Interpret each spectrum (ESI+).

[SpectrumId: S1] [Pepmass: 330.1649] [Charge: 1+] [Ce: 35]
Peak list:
60.044 (41) = C2H6NO+ / 84.044 (28) = C4H6NO+ /
86.096 (84) = C5H12N+ / 95.939 (12) /
98.984 (20) / 106.049 (100) = C3H8NO3+ /
118.104 (15) / 163.949 (11) /
197.128 (54) = C10H17N2O2+ / 216.221 (14) /
246.798 (13) / 255.261 (12) /
276.170 (12) / 287.168 (13) /
311.060 (12) / 312.155 (32) = C14H22N3O5+ /
326.773 (16)
//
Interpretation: The ion is C14H24N3O6+. tR 437 s.

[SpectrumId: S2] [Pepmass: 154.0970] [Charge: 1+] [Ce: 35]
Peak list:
58.950 (4) / 68.049 (9) = C4H6N+ /
68.068 (4) / 70.065 (10) = C4H8N+ /
78.886 (4) / 83.060 (5) = C4H7N2+ /
95.060 (100) = C5H7N2+ / 97.076 (16) = C5H9N2+ /
112.086 (15) = C5H10N3+ / 136.086 (9) = C7H10N3+ /
154.097 (20) = precursor
//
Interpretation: C7H12N3O+; most likely C7H11N3O as [M+H]+. No structure assigned. tR 449 s.

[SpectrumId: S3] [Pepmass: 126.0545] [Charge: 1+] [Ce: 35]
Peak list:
53.038 (11) = C4H5+ / 54.033 (6) = C3H4N+ /
55.054 (2) = C4H7+ / 56.049 (7) = C3H6N+ /
56.965 (5) / 57.033 (3) = C3H5O+ /
68.997 (2) = C3HO2+ / 70.065 (3) = C4H8N+ /
71.012 (7) = C3H3O2+ / 80.049 (5) = C5H6N+ /
81.033 (7) = C5H5O+ / 84.959 (6) /
85.103 (2) / 97.116 (2) /
98.060 (3) = C5H8NO+ / 108.044 (5) = C6H6NO+ /
109.028 (3) = C6H5O2+ / 121.053 (2) /
126.054 (100) = precursor
//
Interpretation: C6H8NO2+; most likely C6H7NO2 as [M+H]+. No structure assigned. tR 438 s.
Possible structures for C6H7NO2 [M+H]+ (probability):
2-methyl-4H-1,4-oxazepin-5-one, CC1=CNC(=O)C=CO1, p=6%
Cc1occc(=O)c1N (in silico), p=4%
Cc1c(N)occc1=O (in silico), p=3%
something else, p=87%

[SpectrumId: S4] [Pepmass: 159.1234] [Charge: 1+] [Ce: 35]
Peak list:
55.054 (9) / 58.028 (17) = C2H4NO+ /
60.055 (6) / 72.080 (24) = C4H10N+ /
99.091 (16) = C5H11N2+ / 100.075 (100) = C5H10NO+ /
114.102 (4) = C5H12N3+ / 117.102 (5) = C5H13N2O+ /
142.097 (21) = C6H12N3O+ / 159.123 (27) = precursor
//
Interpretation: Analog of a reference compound (C=CC(=O)NCCCCN=C(N)N); mass difference -26.0157, -C2H2. Formula C6H14N4O, [M+H]+. Suggests C2H2 fewer. The link is tentative. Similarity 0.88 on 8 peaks. tR 447 s.

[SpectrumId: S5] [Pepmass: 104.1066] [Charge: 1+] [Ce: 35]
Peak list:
58.065 (18) = C3H8N+ / 60.080 (51) = C3H10N+ /
83.893 (5) / 87.063 (8) /
89.001 (6) / 101.014 (6) /
104.106 (100) = precursor
//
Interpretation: The ion is C5H14NO+. Class: Organonitrogen compounds. tR 448 s.

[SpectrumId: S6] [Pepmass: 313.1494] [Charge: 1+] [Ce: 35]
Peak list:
70.065 (63) = C4H8N+ / 86.083 (16) /
98.059 (100) = C5H8NO+ / 111.879 (14) /
126.055 (44) = C6H8NO2+ / 149.129 (14) /
149.876 (14) / 149.986 (16) /
211.107 (33) = C10H15N2O3+ / 239.102 (43) = C11H15N2O4+ /
243.725 (18)
//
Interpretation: C13H21N4O5+; most likely C13H20N4O5 as [M+H]+. No structure assigned. tR 443 s.
Possible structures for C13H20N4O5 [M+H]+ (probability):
NC(=O)CNC(=O)C1CC(O)CN1C(=O)C1CCCN1C=O (in silico), p=20%
something else, p=80%

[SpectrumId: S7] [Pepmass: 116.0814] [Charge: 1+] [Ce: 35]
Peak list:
55.029 (5) / 56.049 (8) = C3H6N+ /
57.033 (17) = C3H5O+ / 60.055 (17) /
69.044 (4) / 70.065 (5) /
72.055 (20) / 74.060 (6) /
98.071 (100) = C4H8N3+ / 116.081 (83) = precursor
//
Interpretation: Level 3: related to the [M+H]+ ion of 3-Guanidinopropionic acid, N=C(N)NCCC(=O)O, with -O (-15.9949 Da). That gives C4H9N3O ([M+H]+). The link is tentative. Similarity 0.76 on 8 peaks. tR 443 s.

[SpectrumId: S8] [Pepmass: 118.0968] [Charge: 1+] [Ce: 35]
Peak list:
57.044 (3) / 58.065 (100) = C3H8N+ /
59.049 (6) = C3H7O+ / 59.073 (41) /
60.055 (3) / 72.080 (11) /
73.084 (9) / 76.075 (58) = C3H10NO+ /
118.097 (49) = precursor
//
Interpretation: C4H12N3O+; most likely C4H11N3O as [M+H]+. No structure assigned. Class: Organonitrogen compounds. tR 436 s.
Possible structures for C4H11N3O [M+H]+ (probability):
2-(3-hydroxypropyl)guanidine, N=C(N)NCCCO, p=44%
something else, p=56%

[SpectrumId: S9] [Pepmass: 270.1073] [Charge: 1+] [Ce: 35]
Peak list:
114.054 (100) = C5H8NO2+ / 142.049 (74) = C6H8NO3+ /
164.886 (18) / 171.076 (43) = C7H11N2O3+ /
199.071 (75) = C8H11N2O4+ / 232.887 (19) /
242.240 (19)
//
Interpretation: The ion is C11H16N3O5+. tR 436 s.

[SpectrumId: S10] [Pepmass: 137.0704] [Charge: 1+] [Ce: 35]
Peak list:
53.038 (4) = C4H5+ / 55.982 (1) /
64.892 (1) / 65.038 (4) = C5H5+ /
67.054 (3) = C5H7+ / 78.033 (3) = C5H4N+ /
79.005 (1) / 79.041 (2) /
80.049 (2) = C5H6N+ / 82.040 (1) /
92.049 (3) = C6H6N+ / 93.057 (4) = C6H7N+• /
94.040 (2) / 94.065 (40) = C6H8N+ /
96.044 (9) = C5H6NO+ / 108.044 (2) = C6H6NO+ /
110.034 (3) / 110.060 (15) = C6H8NO+ /
119.035 (2) / 137.070 (100) = precursor
//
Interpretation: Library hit: 1-Methylnicotinamide; C7H9N2O; [M]+; C[n+]1cccc(C(N)=O)c1. Isomers are not excluded. (Organoheterocyclic compounds / Pyridines and derivatives). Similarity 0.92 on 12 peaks. tR 435 s.

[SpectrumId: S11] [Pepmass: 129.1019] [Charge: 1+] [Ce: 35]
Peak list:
72.080 (100) = C4H10N+ / 113.099 (7) /
117.007 (7) / 118.956 (7) /
129.102 (49) = precursor
//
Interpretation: The ion is C6H13N2O+. tR 450 s.

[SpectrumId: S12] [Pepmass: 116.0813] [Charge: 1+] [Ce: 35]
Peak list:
55.029 (5) = C2H3N2+ / 56.049 (9) = C3H6N+ /
57.033 (17) = C3H5O+ / 60.055 (19) /
69.044 (7) = C3H5N2+ / 70.065 (11) /
72.055 (19) / 74.060 (6) = C3H8NO+ /
98.071 (100) = C4H8N3+ / 116.081 (80) = precursor
//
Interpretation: C4H10N3O+; most likely C4H9N3O as [M+H]+. No structure assigned. tR 437 s.
Possible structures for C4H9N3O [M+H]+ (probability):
2-amino-1,4,5,6-tetrahydropyrimidin-6-ol, NC1=NCCC(O)N1, p=34%
2-(3-oxopropyl)guanidine, NC(N)=NCCC=O, p=4%
something else, p=62%

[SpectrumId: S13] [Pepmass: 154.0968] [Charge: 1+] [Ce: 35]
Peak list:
68.049 (7) = C4H6N+ / 83.060 (4) = C4H7N2+ (*Cc1cnc[nH]1) /
95.060 (100) = C5H7N2+ (*CCc1cnc[nH]1) / 112.086 (18) = C5H10N3+ /
136.086 (5) = C7H10N3+ / 154.097 (10) = precursor
//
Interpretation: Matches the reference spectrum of N-Acetylhistamine. Formula C7H11N3O, ion [M+H]+, structure CC(O)=NCCc1cnc[nH]1. A positional isomer or stereoisomer could give the same spectrum. (Organic acids and derivatives / Carboxylic acids and derivatives). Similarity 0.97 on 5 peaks. tR 443 s.

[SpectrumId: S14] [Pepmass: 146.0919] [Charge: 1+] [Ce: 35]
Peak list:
56.049 (3) / 60.055 (27) /
62.929 (4) / 69.033 (17) = C4H5O+ /
83.060 (4) = C4H7N2+ / 86.060 (98) = C4H8NO+ /
87.044 (100) = C4H7O2+ / 87.063 (14) /
104.070 (21) = C4H10NO2+ / 111.055 (11) = C5H7N2O+ /
128.081 (11) = C5H10N3O+ / 146.092 (69) = precursor
//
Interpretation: C5H12N3O2+; most likely C5H11N3O2 as [M+H]+. No structure assigned. tR 452 s.
Possible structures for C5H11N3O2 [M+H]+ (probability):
4-guanidinobutanoic acid, NC(N)=NCCCC(=O)O, p=40%
4-(hydrazinylmethylideneamino)butanoic acid, NN=CNCCCC(=O)O, p=9%
something else, p=51%

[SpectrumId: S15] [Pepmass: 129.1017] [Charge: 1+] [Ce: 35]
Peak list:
57.044 (4) / 72.080 (100) = C4H10N+ /
112.075 (4) = C6H10NO+ / 129.102 (43) = precursor
//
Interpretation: C6H13N2O+; most likely C6H12N2O as [M+H]+. No structure assigned. tR 444 s.
Possible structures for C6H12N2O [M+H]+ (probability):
2-amino-1-pyrrolidin-1-ylethanone, NCC(=O)N1CCCC1, p=32%
something else, p=68%

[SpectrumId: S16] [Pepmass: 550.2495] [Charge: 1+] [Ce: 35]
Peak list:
86.096 (6) = C5H12N+ / 89.059 (8) = C4H9O2+ /
133.085 (6) = C6H13O3+ / 136.075 (100) = C8H10NO+ /
177.112 (4) / 188.070 (4) = C11H10NO2+ /
197.127 (9) = C10H17N2O2+ / 205.096 (6) = C11H13N2O2+ /
223.107 (31) = C11H15N2O3+ / 225.123 (7) = C11H17N2O3+ /
239.102 (12) = C11H15N2O4+ / 251.102 (6) = C12H15N2O4+ /
294.143 (3) / 312.154 (8) = C14H22N3O5+ /
326.134 (6) = C14H20N3O6+ / 429.212 (20) /
447.223 (14) / 457.208 (8) /
475.219 (5)
//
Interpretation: C25H36N5O9+; most likely C25H35N5O9 as [M+H]+. No structure assigned. Class: Polypeptides. tR 438 s.
Possible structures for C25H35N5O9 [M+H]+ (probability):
CC(C)CC(NC(=O)C1CCC(=O)N1)C(=O)NC(CO)C(=O)NC(Cc1ccc(O)cc1)C(=O)NCC(=O)O (in silico), p=12%
CCC(C)C(NC(=O)C1CCC(=O)N1)C(=O)NC(CO)C(=O)NC(Cc1ccc(O)cc1)C(=O)NCC(=O)O (in silico), p=4%
something else, p=84%

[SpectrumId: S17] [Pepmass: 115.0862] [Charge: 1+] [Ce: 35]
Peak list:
54.034 (22) = C3H4N+ / 55.054 (14) = C4H7+ /
56.049 (27) = C3H6N+ / 70.065 (30) = C4H8N+ /
71.096 (11) / 72.080 (14) = C4H10N+ /
80.049 (12) = C5H6N+ / 97.076 (49) = C5H9N2+ /
115.086 (100) = precursor
//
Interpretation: The ion is C5H11N2O+. May be an in-source fragment. tR 441 s.

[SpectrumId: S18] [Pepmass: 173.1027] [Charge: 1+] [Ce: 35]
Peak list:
66.053 (23) / 69.033 (30) = C4H5O+ /
86.060 (100) = C4H8NO+ / 97.028 (33) /
111.055 (28) = C5H7N2O+ / 113.070 (81) = C5H9N2O+ /
114.054 (67) = C5H8NO2+ / 114.091 (31) /
122.133 (26) / 128.081 (55) = C5H10N3O+ /
173.102 (22) = precursor
//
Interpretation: C6H13N4O2+; most likely C6H12N4O2 as [M+H]+. No structure assigned. Class: Carboxylic acids and derivatives. tR 452 s.
Possible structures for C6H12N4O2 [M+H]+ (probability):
N=C(N)NCCCC(=O)C(N)=O (in silico), p=14%
something else, p=86%

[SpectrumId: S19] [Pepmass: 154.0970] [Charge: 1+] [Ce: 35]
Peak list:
57.026 (17) / 95.060 (100) = C5H7N2+ /
97.076 (19) = C5H9N2+ / 122.967 (19) /
137.070 (28) = C7H9N2O+ / 154.097 (32) = precursor
//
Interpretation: C7H12N3O+; most likely C7H11N3O as [M+H]+. No structure assigned. tR 452 s.
Possible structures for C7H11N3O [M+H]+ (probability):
N-Acetylhistamine, CC(=O)NCCc1c[nH]cn1, p=5%
4-amino-5-ethyl-1-methylpyrimidin-2-one, CCc1cn(C)c(=O)nc1N, p=4%
NCCN(C=O)c1cc[nH]c1 (in silico), p=3%
something else, p=88%

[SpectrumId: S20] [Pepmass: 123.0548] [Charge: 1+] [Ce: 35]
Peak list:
54.034 (7) = C3H4N+ / 68.049 (8) = C4H6N+ /
81.044 (100) = C4H5N2+ / 95.060 (40) = C5H7N2+ /
99.055 (3) / 123.055 (32) = precursor
//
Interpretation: The ion is C6H7N2O+. Class: Azoles. tR 447 s.

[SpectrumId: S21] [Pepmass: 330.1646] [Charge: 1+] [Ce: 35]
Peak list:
60.044 (36) = C2H6NO+ / 84.044 (55) = C4H6NO+ /
86.096 (87) = C5H12N+ / 88.039 (23) = C3H6NO2+ /
98.984 (16) / 106.049 (100) = C3H8NO3+ /
115.086 (19) = C5H11N2O+ / 120.080 (13) = C8H10N+ /
197.128 (77) = C10H17N2O2+ / 215.019 (14) /
225.123 (14) = C11H17N2O3+ / 256.891 (14) /
312.155 (17) = C14H22N3O5+
//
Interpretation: The ion is C14H24N3O6+. Class: Carboxylic acids and derivatives. tR 440 s.
Possible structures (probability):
Glu-Leu-Ser, CC(C)CC(NC(=O)C(N)CCC(=O)O)C(=O)NC(CO)C(=O)O as [M+H-H2O]+, p=12%
CC(C)CC(NC(=O)C1CCC(=O)N1)C(=O)NC(CO)C(=O)O as [M+H]+ (in silico), p=7%
Glu-Ile-Ser, CCC(C)C(NC(=O)C(N)CCC(=O)O)C(=O)NC(CO)C(=O)O as [M+H-H2O]+, p=4%
something else, p=77%

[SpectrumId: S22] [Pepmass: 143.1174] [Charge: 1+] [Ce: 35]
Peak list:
55.054 (20) = C4H7+ / 58.065 (43) = C3H8N+ /
59.930 (22) / 75.911 (16) /
81.044 (14) = C4H5N2+ / 86.060 (14) = C4H8NO+ /
100.956 (14) / 118.967 (30) /
126.091 (100) = C7H12NO+ / 143.117 (40) = precursor
//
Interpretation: The ion is C7H15N2O+. tR 452 s.

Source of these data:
Acquired on: Obitrap ID-X Tribrid
Run type: pooled QC
Method: HILIC, positive ESI, metabolomics
Sample: material: Bone
Dataset: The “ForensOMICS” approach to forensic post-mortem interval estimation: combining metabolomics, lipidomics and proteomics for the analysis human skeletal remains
